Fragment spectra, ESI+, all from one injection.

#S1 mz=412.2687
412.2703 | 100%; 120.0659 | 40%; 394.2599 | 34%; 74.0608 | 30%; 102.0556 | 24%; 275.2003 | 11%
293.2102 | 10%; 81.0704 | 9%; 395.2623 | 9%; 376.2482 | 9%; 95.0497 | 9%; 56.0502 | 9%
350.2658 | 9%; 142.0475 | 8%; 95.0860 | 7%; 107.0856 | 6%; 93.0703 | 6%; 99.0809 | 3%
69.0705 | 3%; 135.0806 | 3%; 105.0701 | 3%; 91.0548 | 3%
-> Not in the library, but it fragments like FA 14:2;O amide of homoserine offset by +70.0419 = +C4H6O. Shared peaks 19, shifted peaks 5. So [M+H]+ of C22H37NO6. The scaffold is a hypothesis. Elutes at 867 s.
Assigned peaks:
  412.2703 C22H38NO6+ (precursor)
  394.2599 C22H36NO5+
  135.0806 C9H11O+
  120.0659 C4H10NO3+
  107.0856 C8H11+
  102.0556 C4H8NO2+
  95.0860 C7H11+
  93.0703 C7H9+
  81.0704 C6H9+
  74.0608 C3H8NO+
  69.0705 C5H9+
  56.0502 C3H6N+

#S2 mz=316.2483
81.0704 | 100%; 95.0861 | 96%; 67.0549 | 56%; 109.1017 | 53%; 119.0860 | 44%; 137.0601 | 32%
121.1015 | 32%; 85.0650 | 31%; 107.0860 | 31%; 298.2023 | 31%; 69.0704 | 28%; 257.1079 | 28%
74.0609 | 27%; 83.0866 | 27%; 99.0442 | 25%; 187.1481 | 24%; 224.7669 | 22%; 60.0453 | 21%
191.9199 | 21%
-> Composition C17H34NO4+; not identified further. Elutes at 867 s.
Assigned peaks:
  187.1481 C14H19+
  137.0601 C8H9O2+
  121.1015 C9H13+
  119.0860 C9H11+
  109.1017 C8H13+
  107.0860 C8H11+
  99.0442 C5H7O2+
  95.0861 C7H11+
  85.0650 C5H9O+
  83.0866 C6H11+
  81.0704 C6H9+
  74.0609 C3H8NO+
  69.0704 C5H9+
  67.0549 C5H7+
  60.0453 C2H6NO+

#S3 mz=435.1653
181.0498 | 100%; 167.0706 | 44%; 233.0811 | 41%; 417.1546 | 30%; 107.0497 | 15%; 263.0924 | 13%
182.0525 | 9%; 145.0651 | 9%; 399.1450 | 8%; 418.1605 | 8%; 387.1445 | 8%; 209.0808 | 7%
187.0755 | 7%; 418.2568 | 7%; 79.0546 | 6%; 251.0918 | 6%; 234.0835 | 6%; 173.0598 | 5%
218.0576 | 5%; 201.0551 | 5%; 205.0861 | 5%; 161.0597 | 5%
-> Likely formula C22H26O9 ([M+H]+, ion C22H27O9+). Class: Furanoid lignans. Elutes at 866 s.
Assigned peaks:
  399.1450 C22H23O7+
  387.1445 C21H23O7+
  263.0924 C14H15O5+
  251.0918 C13H15O5+
  233.0811 C13H13O4+
  209.0808 C11H13O4+
  205.0861 C12H13O3+
  201.0551 C12H9O3+
  187.0755 C12H11O2+
  181.0498 C9H9O4+
  173.0598 C11H9O2+
  167.0706 C9H11O3+
  161.0597 C10H9O2+
  145.0651 C10H9O+
  107.0497 C7H7O+
  79.0546 C6H7+
Chance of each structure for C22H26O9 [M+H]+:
  Ciwujiatone, COc1cc(C(=O)C2COC(c3cc(OC)c(O)c(OC)c3)C2CO)cc(OC)c1O, p=0.45
  something else, p=0.55

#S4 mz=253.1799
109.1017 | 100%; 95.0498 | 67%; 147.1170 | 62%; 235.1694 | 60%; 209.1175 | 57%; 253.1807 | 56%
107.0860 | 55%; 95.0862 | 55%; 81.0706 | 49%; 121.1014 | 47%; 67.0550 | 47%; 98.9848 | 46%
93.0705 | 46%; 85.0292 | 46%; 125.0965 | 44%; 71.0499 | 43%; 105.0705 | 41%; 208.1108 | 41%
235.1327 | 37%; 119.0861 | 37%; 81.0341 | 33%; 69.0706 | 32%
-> Level 4: C15H25O3+. Elutes at 866 s.
Assigned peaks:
  253.1807 C15H25O3+ (precursor)
  235.1694 C15H23O2+
  209.1175 C12H17O3+
  147.1170 C11H15+
  125.0965 C8H13O+
  121.1014 C9H13+
  119.0861 C9H11+
  109.1017 C8H13+
  107.0860 C8H11+
  105.0705 C8H9+
  95.0862 C7H11+
  95.0498 C6H7O+
  93.0705 C7H9+
  85.0292 C4H5O2+
  81.0706 C6H9+
  81.0341 C5H5O+
  71.0499 C4H7O+
  69.0706 C5H9+
  67.0550 C5H7+

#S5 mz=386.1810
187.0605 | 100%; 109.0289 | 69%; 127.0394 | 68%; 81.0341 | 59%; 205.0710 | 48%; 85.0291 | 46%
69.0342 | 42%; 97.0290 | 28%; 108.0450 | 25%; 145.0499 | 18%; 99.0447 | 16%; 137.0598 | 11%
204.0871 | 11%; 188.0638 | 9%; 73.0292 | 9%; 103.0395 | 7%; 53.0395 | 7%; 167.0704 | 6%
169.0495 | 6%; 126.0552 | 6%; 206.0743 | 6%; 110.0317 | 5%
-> Composition C18H28NO8+; not identified further. Elutes at 869 s.
Assigned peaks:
  205.0710 C8H13O6+
  204.0871 C8H14NO5+
  187.0605 C8H11O5+
  169.0495 C8H9O4+
  167.0704 C9H11O3+
  145.0499 C6H9O4+
  137.0598 C8H9O2+
  127.0394 C6H7O3+
  109.0289 C6H5O2+
  103.0395 C4H7O3+
  99.0447 C5H7O2+
  97.0290 C5H5O2+
  85.0291 C4H5O2+
  81.0341 C5H5O+
  73.0292 C3H5O2+
  69.0342 C4H5O+
  53.0395 C4H5+

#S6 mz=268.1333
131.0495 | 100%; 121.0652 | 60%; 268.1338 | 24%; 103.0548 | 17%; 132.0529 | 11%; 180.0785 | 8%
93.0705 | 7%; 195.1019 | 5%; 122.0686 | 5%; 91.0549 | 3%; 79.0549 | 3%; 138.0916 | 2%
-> Composition C17H18NO2+; not identified further. Class: Cinnamic acids and derivatives. Elutes at 866 s.
Assigned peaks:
  268.1338 C17H18NO2+ (precursor)
  131.0495 C9H7O+
  121.0652 C8H9O+
  103.0548 C8H7+
  93.0705 C7H9+

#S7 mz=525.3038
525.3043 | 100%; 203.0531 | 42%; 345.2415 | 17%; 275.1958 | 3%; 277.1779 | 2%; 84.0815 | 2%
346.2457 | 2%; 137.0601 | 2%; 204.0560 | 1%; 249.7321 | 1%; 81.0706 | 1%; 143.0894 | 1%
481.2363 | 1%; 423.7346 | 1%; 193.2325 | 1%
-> Likely formula C26H46O9 ([M+Na]+, ion C26H46NaO9+). Class: Prenol lipids. Elutes at 867 s.
Assigned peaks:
  525.3043 C26H46NaO9+ (precursor)
  345.2415 C20H34NaO3+
  277.1779 C15H26NaO3+
  203.0531 C6H12NaO6+

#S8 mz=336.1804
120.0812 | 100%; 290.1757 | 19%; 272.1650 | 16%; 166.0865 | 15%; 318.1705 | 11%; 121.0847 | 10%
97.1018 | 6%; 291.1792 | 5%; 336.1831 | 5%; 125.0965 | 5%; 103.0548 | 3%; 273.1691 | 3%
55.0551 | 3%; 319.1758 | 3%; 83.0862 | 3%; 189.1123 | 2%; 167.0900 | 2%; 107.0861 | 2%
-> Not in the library, but it fragments like 3-hydroxynonanoyl phenylalanine (CCCCCCC(O)CC(=O)NC(Cc1ccccc1)C(=O)O) offset by +13.9793 = +O -H2. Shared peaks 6, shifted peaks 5. Formula C18H25NO5, [M+H]+. The link is tentative. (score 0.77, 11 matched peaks). Elutes at 867 s.
Assigned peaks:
  336.1831 C18H26NO5+ (precursor)
  318.1705 C18H24NO4+
  290.1757 C17H24NO3+
  272.1650 C17H22NO2+
  166.0865 C9H12NO2+
  125.0965 C8H13O+
  120.0812 C8H10N+
  97.1018 C7H13+
  55.0551 C4H7+

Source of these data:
Organism or sample type: Cyrtopodium glutiniferum
Acquired on: Q Exactive Plus
Preparation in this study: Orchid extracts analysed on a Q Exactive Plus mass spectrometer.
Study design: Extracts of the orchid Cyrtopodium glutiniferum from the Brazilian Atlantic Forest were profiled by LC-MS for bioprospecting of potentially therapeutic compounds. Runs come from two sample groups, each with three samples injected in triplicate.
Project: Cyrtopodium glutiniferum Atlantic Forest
